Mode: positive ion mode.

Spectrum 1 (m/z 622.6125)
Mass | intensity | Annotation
101.9522 | 2.40 | 
173.0187 | 2.21 | 
238.1757 | 2.39 | 
252.2697 | 13.33 | 
264.2683 | 100.00 | C18H34N+
282.2797 | 20.92 | C18H36NO+
298.9924 | 2.28 | 
303.1980 | 2.55 | 
436.9440 | 2.46 | 
524.0909 | 2.60 | 
593.5654 | 2.53 | 
604.6476 | 4.97 | 
Interpretation: Head-group and chain ions give ceramide: Cer 18:1;O2/22:0, C40H79NO3, [M+H]+. Eluted at 63.5 min.

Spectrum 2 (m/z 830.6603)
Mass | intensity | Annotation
95.0852 | 8.81 | C7H11+
97.1010 | 4.15 | C7H13+
109.1010 | 5.88 | C8H13+
111.1165 | 2.45 | 
121.1010 | 3.48 | 
123.1165 | 2.83 | 
124.9996 | 7.06 | C2H6O4P+
135.1166 | 3.23 | 
184.0732 | 100.00 | C5H15NO4P+
185.0768 | 13.57 | 
186.0778 | 5.04 | 
265.2517 | 3.12 | 
308.2940 | 4.07 | C20H38NO+
425.3979 | 2.18 | 
689.6424 | 15.75 | C45H85O4+
Interpretation: Ion formula C47H93NO8P+; adduct and structure open. (p = 0.97). Eluted at 66.7 min.

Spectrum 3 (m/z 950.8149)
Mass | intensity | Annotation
91.0539 | 17.64 | C7H7+
93.0696 | 19.95 | C7H9+
95.0852 | 37.40 | C7H11+
97.1009 | 14.39 | C7H13+
105.0697 | 15.16 | C8H9+
107.0854 | 16.39 | C8H11+
109.1010 | 25.15 | C8H13+
119.0855 | 14.92 | C9H11+
121.1010 | 32.98 | C9H13+
131.0855 | 22.35 | C10H11+
133.1012 | 16.56 | C10H13+
135.1169 | 27.03 | C10H15+
145.1012 | 17.35 | C11H13+
159.1168 | 16.96 | C12H15+
201.1638 | 19.09 | C15H21+
265.2525 | 28.17 | C18H33O+
313.2521 | 18.71 | C22H33O+
339.2893 | 25.29 | C21H39O3+
601.5186 | 16.56 | C39H69O4+
603.5341 | 84.91 | C39H71O4+
651.5338 | 100.00 | C43H71O4+
677.5499 | 14.39 | C45H73O4+
Interpretation: Lipid: TG 58:7 (C61H104O6, [M+NH4]+). Eluted at 70.5 min.

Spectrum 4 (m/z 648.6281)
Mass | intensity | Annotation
93.0696 | 2.10 | 
95.0851 | 4.65 | C7H11+
97.1010 | 2.76 | 
109.1010 | 4.39 | C8H13+
121.1005 | 2.52 | 
123.1166 | 2.24 | 
250.2539 | 3.70 | 
252.2685 | 21.98 | C17H34N+
262.2523 | 3.20 | 
264.2683 | 100.00 | C18H34N+
282.2791 | 14.32 | C18H36NO+
Interpretation: Lipid: Cer 18:1;O2/24:1 (C42H81NO3, [M+H]+). Eluted at 64.5 min.

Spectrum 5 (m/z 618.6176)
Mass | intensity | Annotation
250.2702 | 24.40 | 
252.2729 | 2.70 | 
264.2672 | 77.93 | C18H34N+
282.2970 | 6.96 | 
588.6992 | 18.43 | 
600.6937 | 100.00 | 
Interpretation: Level 3: Cer 18:1;O2/23:0 | C41H81NO3 | [M+H-H2O]+. Eluted at 64.6 min.

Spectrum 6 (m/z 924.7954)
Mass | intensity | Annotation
91.0539 | 49.49 | C7H7+
93.0696 | 47.07 | C7H9+
95.0852 | 100.00 | C7H11+
97.1009 | 31.54 | C7H13+
105.0697 | 39.06 | C8H9+
107.0854 | 36.94 | C8H11+
109.1010 | 64.45 | C8H13+
117.0697 | 30.57 | C9H9+
119.0855 | 46.73 | C9H11+
121.1011 | 67.82 | C9H13+
123.1168 | 27.59 | C9H15+
131.0854 | 47.46 | C10H11+
133.1012 | 36.11 | C10H13+
135.1169 | 52.15 | C10H15+
145.1012 | 36.50 | C11H13+
147.1168 | 20.56 | C11H15+
149.1324 | 26.00 | C11H17+
159.1168 | 26.10 | C12H15+
173.1325 | 19.93 | C13H17+
339.2890 | 20.76 | C21H39O3+
577.5187 | 32.62 | C37H69O4+
625.5185 | 24.55 | C41H69O4+
Interpretation: Level 3: TG 56:6 | C59H102O6 | [M+NH4]+. Eluted at 70.3 min.

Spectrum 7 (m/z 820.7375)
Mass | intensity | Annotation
95.0853 | 14.51 | C7H11+
97.1010 | 7.24 | C7H13+
109.1012 | 11.04 | C8H13+
111.1168 | 4.26 | C8H15+
121.1012 | 11.08 | C9H13+
123.1169 | 7.78 | C9H15+
135.1170 | 10.14 | C10H15+
137.1325 | 5.10 | C10H17+
149.1325 | 4.72 | C11H17+
184.0735 | 17.07 | 
211.2060 | 6.22 | C14H27O+
219.2110 | 6.39 | C16H27+
237.2216 | 13.89 | C16H29O+
239.2371 | 3.86 | 
265.2527 | 9.42 | C18H33O+
521.4570 | 63.48 | C33H61O4+
523.4727 | 4.65 | C33H63O4+
547.4725 | 32.57 | C35H63O4+
549.4877 | 100.00 | C35H65O4+
575.5037 | 43.26 | C37H67O4+
577.5186 | 8.60 | C37H69O4+
603.5350 | 5.60 | C39H71O4+
Interpretation: Lipid: TG 48:2 (C51H94O6, [M+NH4]+). Sum composition; the individual chains are not resolved. Eluted at 69.6 min.

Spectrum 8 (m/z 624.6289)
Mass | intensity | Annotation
95.0853 | 11.52 | C7H11+
97.1010 | 4.40 | C7H13+
109.1012 | 8.13 | C8H13+
111.1167 | 2.40 | C8H15+
123.1169 | 3.91 | C9H15+
240.2687 | 2.12 | C16H34N+
254.2844 | 8.86 | C17H36N+
266.2845 | 65.48 | C18H36N+
267.2877 | 7.76 | 
284.2950 | 100.00 | C18H38NO+
285.2982 | 12.04 | 
296.3313 | 3.61 | 
302.3054 | 6.65 | C18H40NO2+
312.3262 | 3.77 | 
340.3576 | 72.71 | C22H46NO+
341.3607 | 11.04 | 
352.3943 | 2.79 | 
368.3889 | 2.84 | C24H50NO+
588.6071 | 12.65 | C40H78NO+ loss of 2 H2O
589.6097 | 3.72 | 
606.6175 | 85.94 | C40H80NO2+ loss of H2O
607.6208 | 26.49 | 
Interpretation: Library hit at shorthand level: Cer 40:0;O2 | C40H81NO3 | [M+H]+. Class: ceramide. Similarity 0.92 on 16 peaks. Eluted at 64.2 min.

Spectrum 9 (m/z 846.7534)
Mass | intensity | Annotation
95.0853 | 12.81 | C7H11+
97.1009 | 5.94 | C7H13+
109.1011 | 8.99 | C8H13+
111.1167 | 3.50 | 
121.1011 | 11.78 | C9H13+
123.1169 | 6.76 | C9H15+
135.1169 | 12.40 | C10H15+
137.1326 | 5.31 | C10H17+
149.1326 | 6.26 | C11H17+
184.0735 | 7.48 | 
219.2109 | 7.57 | C16H27+
237.2216 | 15.14 | C16H29O+
247.2424 | 3.53 | 
265.2526 | 10.68 | C18H33O+
311.2582 | 7.47 | C19H35O3+
339.2893 | 7.17 | C21H39O3+
547.4720 | 65.14 | C35H63O4+
549.4874 | 28.00 | C35H65O4+
573.4877 | 11.15 | C37H65O4+
575.5033 | 100.00 | C37H67O4+
601.5190 | 12.23 | C39H69O4+
603.5344 | 4.69 | C39H71O4+
Interpretation: Lipid: TG 50:3 (C53H96O6, [M+NH4]+). Eluted at 69.7 min.

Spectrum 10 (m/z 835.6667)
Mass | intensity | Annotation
146.9819 | 11.09 | C2H5NaO4P+
184.0736 | 3.51 | 
612.6083 | 2.94 | 
630.6193 | 2.29 | 
652.6008 | 100.00 | 
653.6083 | 5.64 | 
776.5935 | 31.23 | C44H84NNaO6P+ loss of C3H9N
835.6655 | 2.90 | precursor
Interpretation: Likely formula C47H93N2O6P ([M+Na]+, ion C47H93N2NaO6P+). Class: Sphingolipids. (p = 0.96). Eluted at 64.3 min.

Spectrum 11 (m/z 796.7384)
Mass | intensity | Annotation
95.0852 | 9.28 | C7H11+
97.1009 | 3.54 | 
109.1011 | 7.90 | C8H13+
111.1167 | 2.28 | 
123.1168 | 5.49 | C9H15+
137.1325 | 3.29 | 
184.0734 | 6.50 | 
211.2058 | 6.64 | C14H27O+
239.2370 | 10.33 | C16H31O+
313.2736 | 2.09 | 
495.4409 | 5.85 | C31H59O4+
523.4719 | 100.00 | C33H63O4+
524.4759 | 2.13 | 
537.4877 | 3.97 | 
551.5033 | 56.45 | C35H67O4+
579.5349 | 2.49 | 
Interpretation: triacylglycerol; TG 46:0; C49H94O6; [M+NH4]+. Eluted at 70.4 min.

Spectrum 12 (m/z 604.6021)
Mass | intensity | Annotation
252.2688 | 13.22 | C17H34N+
264.2684 | 100.00 | C18H34N+
282.2792 | 20.78 | C18H36NO+
340.3575 | 2.37 | 
Interpretation: Cer 18:1;O2/22:0, C40H79NO3, [M+H-H2O]+; ceramide by its class-specific fragments. Eluted at 63.5 min.

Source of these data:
Source: Homo sapiens
Acquired on: LTQ Orbitrap Velos
Treatment: icMERS-CoV infection
Material: primary lung fibroblasts
Time: 48 h
Method: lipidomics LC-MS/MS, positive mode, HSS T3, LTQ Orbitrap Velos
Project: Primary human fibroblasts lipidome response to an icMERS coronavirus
